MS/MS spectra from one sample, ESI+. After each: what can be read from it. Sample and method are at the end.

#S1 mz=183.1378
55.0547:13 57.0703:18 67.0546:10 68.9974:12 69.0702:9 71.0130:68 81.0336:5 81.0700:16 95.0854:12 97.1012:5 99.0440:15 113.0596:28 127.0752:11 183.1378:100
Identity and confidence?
Composition C11H19O2+; not identified further. RT 6.9 min.
Assigned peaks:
  183.1378 = C11H19O2+ precursor
  127.0752 = C7H11O2+ (loss of C4H8)
  113.0596 = C6H9O2+ (loss of C5H10)
  99.0440 = C5H7O2+ (loss of C6H12)
  97.1012 = C7H13+ (loss of C4H6O2)
  95.0854 = C7H11+ (loss of C4H8O2)
  81.0700 = C6H9+
  81.0336 = C5H5O+
  71.0130 = C3H3O2+
  69.0702 = C5H9+
  68.9974 = C3HO2+
  67.0546 = C5H7+
  57.0703 = C4H9+
  55.0547 = C4H7+

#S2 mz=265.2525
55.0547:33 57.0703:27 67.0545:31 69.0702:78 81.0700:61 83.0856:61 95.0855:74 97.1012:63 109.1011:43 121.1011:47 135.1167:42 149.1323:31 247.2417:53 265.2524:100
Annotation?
Lipid FA 18:1 (C18H34O2, [M+H-H2O]+), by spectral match. Class: fatty acid. RT 7.0 min.
Assigned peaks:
  265.2524 = C18H33O+ precursor
  247.2417 = C18H31+ (loss of H2O)
  149.1323 = C11H17+
  135.1167 = C10H15+
  121.1011 = C9H13+
  109.1011 = C8H13+
  97.1012 = C7H13+
  95.0855 = C7H11+
  83.0856 = C6H11+
  81.0700 = C6H9+
  69.0702 = C5H9+
  67.0545 = C5H7+
  57.0703 = C4H9+
  55.0547 = C4H7+

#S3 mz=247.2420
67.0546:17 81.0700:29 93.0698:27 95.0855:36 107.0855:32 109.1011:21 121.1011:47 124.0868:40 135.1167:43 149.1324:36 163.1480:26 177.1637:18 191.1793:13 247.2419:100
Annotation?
Composition C18H31+; not identified further. RT 7.0 min.
Assigned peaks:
  247.2419 = C18H31+ precursor
  191.1793 = C14H23+ (loss of C4H8)
  177.1637 = C13H21+ (loss of C5H10)
  163.1480 = C12H19+ (loss of C6H12)
  149.1324 = C11H17+ (loss of C7H14)
  135.1167 = C10H15+
  121.1011 = C9H13+
  109.1011 = C8H13+
  107.0855 = C8H11+
  95.0855 = C7H11+
  93.0698 = C7H9+
  81.0700 = C6H9+
  67.0546 = C5H7+

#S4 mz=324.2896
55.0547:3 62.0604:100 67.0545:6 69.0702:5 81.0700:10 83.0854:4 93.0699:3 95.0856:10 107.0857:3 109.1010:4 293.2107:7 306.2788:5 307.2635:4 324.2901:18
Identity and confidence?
Lipid NAE 18:2 (C20H37NO2, [M+H]+); chains and positions are not fixed. RT 7.0 min.
Assigned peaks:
  324.2901 = C20H38NO2+ precursor
  307.2635 = C20H35O2+ (loss of NH3)
  306.2788 = C20H36NO+ (loss of H2O)
  109.1010 = C8H13+
  95.0856 = C7H11+
  83.0854 = C6H11+
  81.0700 = C6H9+
  69.0702 = C5H9+
  67.0545 = C5H7+
  62.0604 = C2H8NO+

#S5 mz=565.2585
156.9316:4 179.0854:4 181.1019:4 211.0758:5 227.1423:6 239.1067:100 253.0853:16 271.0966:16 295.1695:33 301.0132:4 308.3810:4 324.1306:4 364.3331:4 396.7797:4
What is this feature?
Unassigned. RT 7.1 min.

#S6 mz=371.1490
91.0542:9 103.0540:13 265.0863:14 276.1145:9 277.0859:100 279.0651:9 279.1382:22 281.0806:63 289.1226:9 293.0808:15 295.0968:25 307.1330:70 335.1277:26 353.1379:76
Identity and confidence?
Composition C21H23O6+; not identified further. RT 7.1 min.
Assigned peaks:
  353.1379 = C21H21O5+ (loss of H2O)
  335.1277 = C21H19O4+ (loss of 2 H2O)
  307.1330 = C20H19O3+ (loss of CH2O2 + H2O)
  295.0968 = C18H15O4+ (loss of C3H8O2)
  293.0808 = C18H13O4+ (loss of C3H10O2)
  289.1226 = C20H17O2+ (loss of CH6O4)
  281.0806 = C17H13O4+ (loss of C4H10O2)
  279.1382 = C19H19O2+ (loss of C2H4O4)
  277.0859 = C18H13O3+ (loss of C3H10O3)
  265.0863 = C17H13O3+
  103.0540 = C8H7+
  91.0542 = C7H7+

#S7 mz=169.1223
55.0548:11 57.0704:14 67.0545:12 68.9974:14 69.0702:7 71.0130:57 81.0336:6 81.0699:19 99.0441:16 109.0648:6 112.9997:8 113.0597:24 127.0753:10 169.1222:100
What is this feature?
Composition C10H17O2+; not identified further. RT 7.1 min.
Assigned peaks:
  169.1222 = C10H17O2+ precursor
  127.0753 = C7H11O2+ (loss of C3H6)
  113.0597 = C6H9O2+ (loss of C4H8)
  109.0648 = C7H9O+ (loss of C3H8O)
  99.0441 = C5H7O2+ (loss of C5H10)
  81.0699 = C6H9+ (loss of C4H8O2)
  81.0336 = C5H5O+ (loss of C5H12O)
  71.0130 = C3H3O2+ (loss of C7H14)
  69.0702 = C5H9+
  68.9974 = C3HO2+
  67.0545 = C5H7+
  57.0704 = C4H9+
  55.0548 = C4H7+

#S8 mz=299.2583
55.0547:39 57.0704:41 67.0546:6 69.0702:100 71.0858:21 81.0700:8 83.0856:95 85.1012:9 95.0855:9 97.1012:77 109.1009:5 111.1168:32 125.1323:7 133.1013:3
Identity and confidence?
Composition C18H35O3+; not identified further. RT 7.1 min.
Assigned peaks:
  125.1323 = C9H17+
  111.1168 = C8H15+
  109.1009 = C8H13+
  97.1012 = C7H13+
  95.0855 = C7H11+
  85.1012 = C6H13+
  83.0856 = C6H11+
  81.0700 = C6H9+
  71.0858 = C5H11+
  69.0702 = C5H9+
  67.0546 = C5H7+
  57.0704 = C4H9+
  55.0547 = C4H7+

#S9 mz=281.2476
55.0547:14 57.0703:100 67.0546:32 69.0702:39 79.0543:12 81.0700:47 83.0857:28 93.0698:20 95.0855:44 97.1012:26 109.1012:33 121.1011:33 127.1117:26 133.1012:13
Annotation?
Composition C18H33O2+; not identified further. RT 7.1 min.
Assigned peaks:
  133.1012 = C10H13+
  127.1117 = C8H15O+
  121.1011 = C9H13+
  109.1012 = C8H13+
  97.1012 = C7H13+
  95.0855 = C7H11+
  93.0698 = C7H9+
  83.0857 = C6H11+
  81.0700 = C6H9+
  79.0543 = C6H7+
  69.0702 = C5H9+
  67.0546 = C5H7+
  57.0703 = C4H9+
  55.0547 = C4H7+
Ranked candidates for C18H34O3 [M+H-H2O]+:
  10-Oxooctadecanoic acid, CCCCCCCCC(=O)CCCCCCCCC(=O)O (30%)
  FA 18:1+1O, CCCCCCCCC1OC1CCCCCCCC(=O)O (3%)
  other (67%)

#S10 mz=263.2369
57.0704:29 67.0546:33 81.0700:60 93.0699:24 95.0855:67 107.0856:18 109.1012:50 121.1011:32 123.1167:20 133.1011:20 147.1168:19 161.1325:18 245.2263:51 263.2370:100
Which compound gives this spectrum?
Composition C18H31O+; not identified further. Likely class: Fatty Acyls. RT 7.2 min.
Assigned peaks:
  263.2370 = C18H31O+ precursor
  245.2263 = C18H29+ (loss of H2O)
  161.1325 = C12H17+
  147.1168 = C11H15+
  133.1011 = C10H13+
  123.1167 = C9H15+
  121.1011 = C9H13+
  109.1012 = C8H13+
  107.0856 = C8H11+
  95.0855 = C7H11+
  93.0699 = C7H9+
  81.0700 = C6H9+
  67.0546 = C5H7+
  57.0704 = C4H9+

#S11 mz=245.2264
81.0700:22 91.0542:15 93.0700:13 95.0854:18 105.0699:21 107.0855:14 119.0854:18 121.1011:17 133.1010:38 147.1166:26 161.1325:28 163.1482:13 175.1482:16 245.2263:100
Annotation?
Composition C18H29+; not identified further. RT 7.2 min.
Assigned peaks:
  245.2263 = C18H29+ precursor
  175.1482 = C13H19+ (loss of C5H10)
  163.1482 = C12H19+ (loss of C6H10)
  161.1325 = C12H17+ (loss of C6H12)
  147.1166 = C11H15+ (loss of C7H14)
  133.1010 = C10H13+
  121.1011 = C9H13+
  119.0854 = C9H11+
  107.0855 = C8H11+
  105.0699 = C8H9+
  95.0854 = C7H11+
  93.0700 = C7H9+
  91.0542 = C7H7+
  81.0700 = C6H9+

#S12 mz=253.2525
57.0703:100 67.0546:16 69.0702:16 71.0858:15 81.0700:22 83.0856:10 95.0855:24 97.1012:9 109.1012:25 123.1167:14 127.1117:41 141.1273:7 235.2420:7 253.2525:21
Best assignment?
Composition C17H33O+; not identified further. Likely class: Fatty Acyls. RT 7.2 min.
Assigned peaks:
  253.2525 = C17H33O+ precursor
  235.2420 = C17H31+ (loss of H2O)
  141.1273 = C9H17O+
  127.1117 = C8H15O+
  123.1167 = C9H15+
  109.1012 = C8H13+
  97.1012 = C7H13+
  95.0855 = C7H11+
  83.0856 = C6H11+
  81.0700 = C6H9+
  71.0858 = C5H11+
  69.0702 = C5H9+
  67.0546 = C5H7+
  57.0703 = C4H9+

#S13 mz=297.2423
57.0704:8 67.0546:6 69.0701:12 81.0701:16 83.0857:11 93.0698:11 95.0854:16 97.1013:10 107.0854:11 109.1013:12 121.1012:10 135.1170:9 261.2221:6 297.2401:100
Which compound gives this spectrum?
Tentative: FA 18:2;O (C18H32O3, [M+H]+). (fatty acid). RT 7.2 min.
Assigned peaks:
  297.2401 = C18H33O3+ precursor
  261.2221 = C18H29O+ (loss of 2 H2O)
  135.1170 = C10H15+
  121.1012 = C9H13+
  109.1013 = C8H13+
  107.0854 = C8H11+
  97.1013 = C7H13+
  95.0854 = C7H11+
  93.0698 = C7H9+
  83.0857 = C6H11+
  81.0701 = C6H9+
  69.0701 = C5H9+
  67.0546 = C5H7+
  57.0704 = C4H9+

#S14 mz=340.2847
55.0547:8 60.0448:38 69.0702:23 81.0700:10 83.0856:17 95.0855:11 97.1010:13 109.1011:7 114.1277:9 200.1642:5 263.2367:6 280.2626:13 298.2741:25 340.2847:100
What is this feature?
Ion C20H38NO3+, likely [M+H]+ of C20H37NO3; structure open. Likely class: Fatty Acyls. RT 7.2 min.
Assigned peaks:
  340.2847 = C20H38NO3+ precursor
  298.2741 = C18H36NO2+ (loss of C2H2O)
  280.2626 = C18H34NO+ (loss of C2H4O2)
  263.2367 = C18H31O+ (loss of C2H7NO2)
  200.1642 = C11H22NO2+
  114.1277 = C7H16N+
  109.1011 = C8H13+
  97.1010 = C7H13+
  95.0855 = C7H11+
  83.0856 = C6H11+
  81.0700 = C6H9+
  69.0702 = C5H9+
  60.0448 = C2H6NO+
  55.0547 = C4H7+

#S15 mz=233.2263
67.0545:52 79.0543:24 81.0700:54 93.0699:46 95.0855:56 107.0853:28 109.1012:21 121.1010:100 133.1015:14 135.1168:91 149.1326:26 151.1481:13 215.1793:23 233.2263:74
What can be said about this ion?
Composition C17H29+; not identified further. RT 7.2 min.
Assigned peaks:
  233.2263 = C17H29+ precursor
  151.1481 = C11H19+ (loss of C6H10)
  149.1326 = C11H17+ (loss of C6H12)
  135.1168 = C10H15+ (loss of C7H14)
  133.1015 = C10H13+
  121.1010 = C9H13+
  109.1012 = C8H13+
  107.0853 = C8H11+
  95.0855 = C7H11+
  93.0699 = C7H9+
  81.0700 = C6H9+
  79.0543 = C6H7+
  67.0545 = C5H7+
Ranked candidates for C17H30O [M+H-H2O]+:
  heptadeca-7,9,12-trien-6-ol, CCCCC=CCC=CC=CC(O)CCCCC (11%)
  C=CCCCCCC(O)C=CC=CCCCCC (in silico) (4%)
  other (85%)

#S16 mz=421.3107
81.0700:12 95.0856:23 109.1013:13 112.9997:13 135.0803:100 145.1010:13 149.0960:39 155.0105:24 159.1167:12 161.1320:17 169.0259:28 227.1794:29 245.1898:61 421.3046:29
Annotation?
Ion formula probably C29H41O2+. RT 7.2 min.
Assigned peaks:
  245.1898 = C17H25O+
  227.1794 = C17H23+
  161.1320 = C12H17+
  159.1167 = C12H15+
  149.0960 = C10H13O+
  145.1010 = C11H13+
  135.0803 = C9H11O+
  109.1013 = C8H13+
  95.0856 = C7H11+
  81.0700 = C6H9+

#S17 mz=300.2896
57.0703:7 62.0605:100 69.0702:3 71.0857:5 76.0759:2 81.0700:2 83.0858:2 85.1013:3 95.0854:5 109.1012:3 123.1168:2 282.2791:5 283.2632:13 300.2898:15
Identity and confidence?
C18H37NO2, seen as [M+H]+. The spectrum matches Palmitoylethanolamide, CCCCCCCCCCCCCCCC(=O)NCCO (MSI level 2). Chain, branch and double-bond positions are not determined. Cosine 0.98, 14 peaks. RT 7.2 min.
Assigned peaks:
  300.2898 = C18H38NO2+ precursor
  283.2632 = C18H35O2+ (loss of NH3)
  282.2791 = C18H36NO+ (loss of H2O)
  123.1168 = C9H15+
  109.1012 = C8H13+
  95.0854 = C7H11+
  85.1013 = C6H13+
  83.0858 = C6H11+
  81.0700 = C6H9+
  71.0857 = C5H11+
  69.0702 = C5H9+
  62.0605 = C2H8NO+
  57.0703 = C4H9+

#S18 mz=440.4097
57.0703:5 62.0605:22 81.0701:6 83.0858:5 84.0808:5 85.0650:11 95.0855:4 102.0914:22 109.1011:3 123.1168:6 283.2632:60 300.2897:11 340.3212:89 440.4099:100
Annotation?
Ion C27H54NO3+, likely [M+H]+ of C27H53NO3; structure open. Likely class: Fatty Acyls. RT 7.3 min.
Assigned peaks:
  440.4099 = C27H54NO3+ precursor
  340.3212 = C21H42NO2+
  300.2897 = C18H38NO2+
  283.2632 = C18H35O2+
  123.1168 = C9H15+
  102.0914 = C5H12NO+
  95.0855 = C7H11+
  85.0650 = C5H9O+
  84.0808 = C5H10N+
  83.0858 = C6H11+
  81.0701 = C6H9+
  62.0605 = C2H8NO+
  57.0703 = C4H9+
Ranked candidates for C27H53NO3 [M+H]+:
  CCCCCCCCCCCCCCCC(=O)OCCN1C(C)(C)CC(O)CC1(C)C (in silico) (20%)
  other (80%)

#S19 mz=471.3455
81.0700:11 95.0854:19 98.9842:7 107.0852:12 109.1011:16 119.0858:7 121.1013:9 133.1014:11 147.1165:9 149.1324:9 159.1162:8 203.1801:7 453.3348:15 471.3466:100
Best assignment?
Composition C30H47O4+; not identified further. RT 7.3 min.
Assigned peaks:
  471.3466 = C30H47O4+ precursor
  453.3348 = C30H45O3+ (loss of H2O)
  203.1801 = C15H23+
  159.1162 = C12H15+
  149.1324 = C11H17+
  147.1165 = C11H15+
  133.1014 = C10H13+
  121.1013 = C9H13+
  119.0858 = C9H11+
  109.1011 = C8H13+
  107.0852 = C8H11+
  95.0854 = C7H11+
  81.0700 = C6H9+
Ranked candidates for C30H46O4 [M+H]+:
  enoxolone, CC1(C(=O)O)CCC2(C)CCC3(C)C(=CC(=O)C4C5(C)CCC(O)C(C)(C)C5CCC43C)C2C1 (30%)
  11-Keto-beta-boswellic acid, CC1CCC2(C)CCC3(C)C(=CC(=O)C4C5(C)CCC(O)C(C)(C(=O)O)C5CCC43C)C2C1C (16%)
  CC1C(=O)CC(=O)C2C3(C)CCC4(C)C5CC(C)(C)CCC5(C)CC(O)C4(C)C3C3CC12CO3 (3%)
  other (51%)

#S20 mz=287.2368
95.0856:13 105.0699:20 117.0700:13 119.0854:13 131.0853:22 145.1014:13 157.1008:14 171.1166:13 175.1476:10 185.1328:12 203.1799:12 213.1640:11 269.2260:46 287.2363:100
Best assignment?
Composition C20H31O+; not identified further. RT 7.4 min.
Assigned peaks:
  287.2363 = C20H31O+ precursor
  269.2260 = C20H29+ (loss of H2O)
  213.1640 = C16H21+ (loss of C4H10O)
  203.1799 = C15H23+ (loss of C5H8O)
  185.1328 = C14H17+
  175.1476 = C13H19+
  171.1166 = C13H15+
  157.1008 = C12H13+
  145.1014 = C11H13+
  131.0853 = C10H11+
  119.0854 = C9H11+
  117.0700 = C9H9+
  105.0699 = C8H9+
  95.0856 = C7H11+

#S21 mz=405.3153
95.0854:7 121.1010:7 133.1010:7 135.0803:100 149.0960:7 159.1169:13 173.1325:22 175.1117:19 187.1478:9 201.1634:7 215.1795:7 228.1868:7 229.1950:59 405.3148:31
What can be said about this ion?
Ion formula probably C29H41O+. This ion alone may not settle the call. RT 7.4 min.
Assigned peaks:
  405.3148 = C29H41O+ precursor
  229.1950 = C17H25+
  215.1795 = C16H23+
  201.1634 = C15H21+
  187.1478 = C14H19+
  175.1117 = C12H15O+
  173.1325 = C13H17+
  159.1169 = C12H15+
  149.0960 = C10H13O+
  135.0803 = C9H11O+
  133.1010 = C10H13+
  121.1010 = C9H13+
  95.0854 = C7H11+

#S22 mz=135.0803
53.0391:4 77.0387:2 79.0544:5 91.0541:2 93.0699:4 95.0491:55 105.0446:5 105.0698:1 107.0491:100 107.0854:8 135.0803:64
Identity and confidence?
Composition C9H11O+; not identified further. Likely class: Phenol ethers. RT 7.4 min.
Assigned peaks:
  135.0803 = C9H11O+ precursor
  107.0854 = C8H11+ (loss of CO)
  107.0491 = C7H7O+ (loss of C2H4)
  95.0491 = C6H7O+ (loss of C3H4)
  79.0544 = C6H7+ (loss of C3H4O)

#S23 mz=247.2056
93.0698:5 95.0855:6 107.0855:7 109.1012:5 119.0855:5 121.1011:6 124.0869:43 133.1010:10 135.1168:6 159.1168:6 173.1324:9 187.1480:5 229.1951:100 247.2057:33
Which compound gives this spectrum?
Composition C17H27O+; not identified further. RT 7.5 min.
Assigned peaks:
  247.2057 = C17H27O+ precursor
  229.1951 = C17H25+ (loss of H2O)
  187.1480 = C14H19+ (loss of C3H8O)
  173.1324 = C13H17+ (loss of C4H10O)
  159.1168 = C12H15+ (loss of C5H12O)
  135.1168 = C10H15+
  133.1010 = C10H13+
  121.1011 = C9H13+
  119.0855 = C9H11+
  109.1012 = C8H13+
  107.0855 = C8H11+
  95.0855 = C7H11+
  93.0698 = C7H9+
Ranked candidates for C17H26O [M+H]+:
  CC(=O)CC1(C)C2CC3(CC=C2C)C(C)CCC13 (13%)
  CCC=CCC=CCC=CCC=CCCC(C)=O (in silico) (3%)
  other (84%)

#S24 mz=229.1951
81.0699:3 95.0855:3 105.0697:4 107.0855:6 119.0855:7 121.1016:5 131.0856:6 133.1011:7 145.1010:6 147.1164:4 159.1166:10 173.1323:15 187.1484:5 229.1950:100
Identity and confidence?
Composition C17H25+; not identified further. Possibly an in-source product of S21. RT 7.5 min.
Assigned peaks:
  229.1950 = C17H25+ precursor
  187.1484 = C14H19+ (loss of C3H6)
  173.1323 = C13H17+ (loss of C4H8)
  159.1166 = C12H15+ (loss of C5H10)
  147.1164 = C11H15+ (loss of C6H10)
  145.1010 = C11H13+ (loss of C6H12)
  133.1011 = C10H13+ (loss of C7H12)
  131.0856 = C10H11+ (loss of C7H14)
  121.1016 = C9H13+
  119.0855 = C9H11+
  107.0855 = C8H11+
  105.0697 = C8H9+
  95.0855 = C7H11+
  81.0699 = C6H9+

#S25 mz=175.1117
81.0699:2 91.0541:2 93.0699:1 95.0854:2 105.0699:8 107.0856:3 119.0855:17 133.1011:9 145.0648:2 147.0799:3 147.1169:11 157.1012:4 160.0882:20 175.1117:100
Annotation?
Composition C12H15O+; not identified further. RT 7.5 min.
Assigned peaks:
  175.1117 = C12H15O+ precursor
  160.0882 = C11H12O+•
  157.1012 = C12H13+ (loss of H2O)
  147.1169 = C11H15+ (loss of CO)
  147.0799 = C10H11O+ (loss of C2H4)
  145.0648 = C10H9O+ (loss of C2H6)
  133.1011 = C10H13+ (loss of C2H2O)
  119.0855 = C9H11+ (loss of C3H4O)
  107.0856 = C8H11+ (loss of C4H4O)
  105.0699 = C8H9+ (loss of C4H6O)
  95.0854 = C7H11+ (loss of C5H4O)
  93.0699 = C7H9+ (loss of C5H6O)
  91.0541 = C7H7+ (loss of C5H8O)
  81.0699 = C6H9+ (loss of C6H6O)

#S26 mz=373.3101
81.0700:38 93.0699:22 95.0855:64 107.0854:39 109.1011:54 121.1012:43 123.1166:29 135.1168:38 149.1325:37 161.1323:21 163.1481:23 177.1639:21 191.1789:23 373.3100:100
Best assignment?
Composition C25H41O2+; not identified further. Likely class: Prenol lipids. RT 7.5 min.
Assigned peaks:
  373.3100 = C25H41O2+ precursor
  191.1789 = C14H23+
  177.1639 = C13H21+
  163.1481 = C12H19+
  161.1323 = C12H17+
  149.1325 = C11H17+
  135.1168 = C10H15+
  123.1166 = C9H15+
  121.1012 = C9H13+
  109.1011 = C8H13+
  107.0854 = C8H11+
  95.0855 = C7H11+
  93.0699 = C7H9+
  81.0700 = C6H9+

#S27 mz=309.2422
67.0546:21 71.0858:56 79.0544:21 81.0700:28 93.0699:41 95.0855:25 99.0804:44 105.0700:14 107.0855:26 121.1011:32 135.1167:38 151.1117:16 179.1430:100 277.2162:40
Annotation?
Composition C19H33O3+; not identified further. Likely class: Fatty Acyls. RT 7.5 min.
Assigned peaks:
  277.2162 = C18H29O2+ (loss of CH4O)
  179.1430 = C12H19O+
  151.1117 = C10H15O+
  135.1167 = C10H15+
  121.1011 = C9H13+
  107.0855 = C8H11+
  105.0700 = C8H9+
  99.0804 = C6H11O+
  95.0855 = C7H11+
  93.0699 = C7H9+
  81.0700 = C6H9+
  79.0544 = C6H7+
  71.0858 = C5H11+
  67.0546 = C5H7+

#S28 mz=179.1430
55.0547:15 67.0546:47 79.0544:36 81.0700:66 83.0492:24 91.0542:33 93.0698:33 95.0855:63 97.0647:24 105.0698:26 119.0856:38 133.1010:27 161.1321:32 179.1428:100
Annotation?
Composition C12H19O+; not identified further. May be an in-source fragment. RT 7.5 min.
Assigned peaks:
  179.1428 = C12H19O+ precursor
  161.1321 = C12H17+ (loss of H2O)
  133.1010 = C10H13+ (loss of C2H6O)
  119.0856 = C9H11+ (loss of C3H8O)
  105.0698 = C8H9+ (loss of C4H10O)
  97.0647 = C6H9O+ (loss of C6H10)
  95.0855 = C7H11+ (loss of C5H8O)
  93.0698 = C7H9+ (loss of C5H10O)
  91.0542 = C7H7+ (loss of C5H12O)
  83.0492 = C5H7O+ (loss of C7H12)
  81.0700 = C6H9+ (loss of C6H10O)
  79.0544 = C6H7+
  67.0546 = C5H7+
  55.0547 = C4H7+

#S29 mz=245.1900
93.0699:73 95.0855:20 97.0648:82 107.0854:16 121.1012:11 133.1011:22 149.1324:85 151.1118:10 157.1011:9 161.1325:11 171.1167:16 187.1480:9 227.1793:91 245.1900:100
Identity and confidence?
Composition C17H25O+; not identified further. RT 7.6 min.
Assigned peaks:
  245.1900 = C17H25O+ precursor
  227.1793 = C17H23+ (loss of H2O)
  187.1480 = C14H19+ (loss of C3H6O)
  171.1167 = C13H15+ (loss of C4H10O)
  161.1325 = C12H17+ (loss of C5H8O)
  157.1011 = C12H13+ (loss of C5H12O)
  151.1118 = C10H15O+ (loss of C7H10)
  149.1324 = C11H17+ (loss of C6H8O)
  133.1011 = C10H13+
  121.1012 = C9H13+
  107.0854 = C8H11+
  97.0648 = C6H9O+
  95.0855 = C7H11+
  93.0699 = C7H9+

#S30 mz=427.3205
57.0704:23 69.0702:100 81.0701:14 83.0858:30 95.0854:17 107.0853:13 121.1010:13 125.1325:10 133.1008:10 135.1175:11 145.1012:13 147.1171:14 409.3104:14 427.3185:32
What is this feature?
Ion C28H43O3+, likely [M+H]+ of C28H42O3; structure open. Likely class: Steroids and steroid derivatives. RT 7.6 min.
Assigned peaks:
  427.3185 = C28H43O3+ precursor
  409.3104 = C28H41O2+ (loss of H2O)
  147.1171 = C11H15+
  145.1012 = C11H13+
  135.1175 = C10H15+
  133.1008 = C10H13+
  125.1325 = C9H17+
  121.1010 = C9H13+
  107.0853 = C8H11+
  95.0854 = C7H11+
  83.0858 = C6H11+
  81.0701 = C6H9+
  69.0702 = C5H9+
  57.0704 = C4H9+
Ranked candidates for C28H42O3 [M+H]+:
  5,8-Epidioxyergosta-6,9(11),22-trien-3-ol, CC(C)C(C)C=CC(C)C1CCC2C34C=CC5(CC(O)CCC5(C)C3=CCC12C)OO4 (7%)
  CC(C)C(C)C=CC(C)C1CCC2C3C(=O)C4OC45CC(O)CCC5(C)C3=CCC12C (6%)
  other (87%)

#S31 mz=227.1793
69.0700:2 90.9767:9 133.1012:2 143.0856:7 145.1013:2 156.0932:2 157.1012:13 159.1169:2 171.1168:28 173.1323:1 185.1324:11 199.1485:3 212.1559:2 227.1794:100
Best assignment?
Composition C17H23+; not identified further. RT 7.6 min.
Assigned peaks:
  227.1794 = C17H23+ precursor
  199.1485 = C15H19+ (loss of C2H4)
  185.1324 = C14H17+ (loss of C3H6)
  173.1323 = C13H17+ (loss of C4H6)
  171.1168 = C13H15+ (loss of C4H8)
  159.1169 = C12H15+ (loss of C5H8)
  157.1012 = C12H13+ (loss of C5H10)
  145.1013 = C11H13+ (loss of C6H10)
  143.0856 = C11H11+ (loss of C6H12)
  133.1012 = C10H13+ (loss of C7H10)
  69.0700 = C5H9+

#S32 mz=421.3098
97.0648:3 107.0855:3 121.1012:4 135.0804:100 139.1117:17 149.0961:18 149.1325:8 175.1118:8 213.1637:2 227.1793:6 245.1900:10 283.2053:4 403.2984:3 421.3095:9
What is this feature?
Ion formula probably C29H41O2+. RT 7.6 min.
Assigned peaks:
  421.3095 = C29H41O2+ precursor
  283.2053 = C20H27O+
  245.1900 = C17H25O+
  227.1793 = C17H23+
  175.1118 = C12H15O+
  149.1325 = C11H17+
  149.0961 = C10H13O+
  139.1117 = C9H15O+
  135.0804 = C9H11O+
  121.1012 = C9H13+

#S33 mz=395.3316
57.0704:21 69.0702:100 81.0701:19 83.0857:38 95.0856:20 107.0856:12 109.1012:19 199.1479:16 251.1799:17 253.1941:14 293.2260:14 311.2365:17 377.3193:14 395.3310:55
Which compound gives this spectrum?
Composition C28H43O+; not identified further. Likely class: Steroids and steroid derivatives. RT 7.6 min.
Assigned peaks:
  395.3310 = C28H43O+ precursor
  377.3193 = C28H41+ (loss of H2O)
  311.2365 = C22H31O+ (loss of C6H12)
  293.2260 = C22H29+
  253.1941 = C19H25+
  251.1799 = C19H23+
  199.1479 = C15H19+
  109.1012 = C8H13+
  107.0856 = C8H11+
  95.0856 = C7H11+
  83.0857 = C6H11+
  81.0701 = C6H9+
  69.0702 = C5H9+
  57.0704 = C4H9+
Ranked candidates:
  Cerevisterol, CC(C)C(C)C=CC(C)C1CCC2C3=CC(O)C4(O)CC(O)CCC4(C)C3CCC21C as [M+H-2H2O]+ (11%)
  CC(C)=C(C)C=CC(C)C1CCC2C3=CC=C4CC(O)CCC4(C)C3CCC21C as [M+H]+ (10%)
  CC(C)=C(C)C=CC(C)C1CCC2C3=CC=C4CCCC(O)C4(C)C3CCC21C as [M+H]+ (8%)
  other (71%)

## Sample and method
Source given for the study: environmental samples
MS platform: Q Exactive
Method: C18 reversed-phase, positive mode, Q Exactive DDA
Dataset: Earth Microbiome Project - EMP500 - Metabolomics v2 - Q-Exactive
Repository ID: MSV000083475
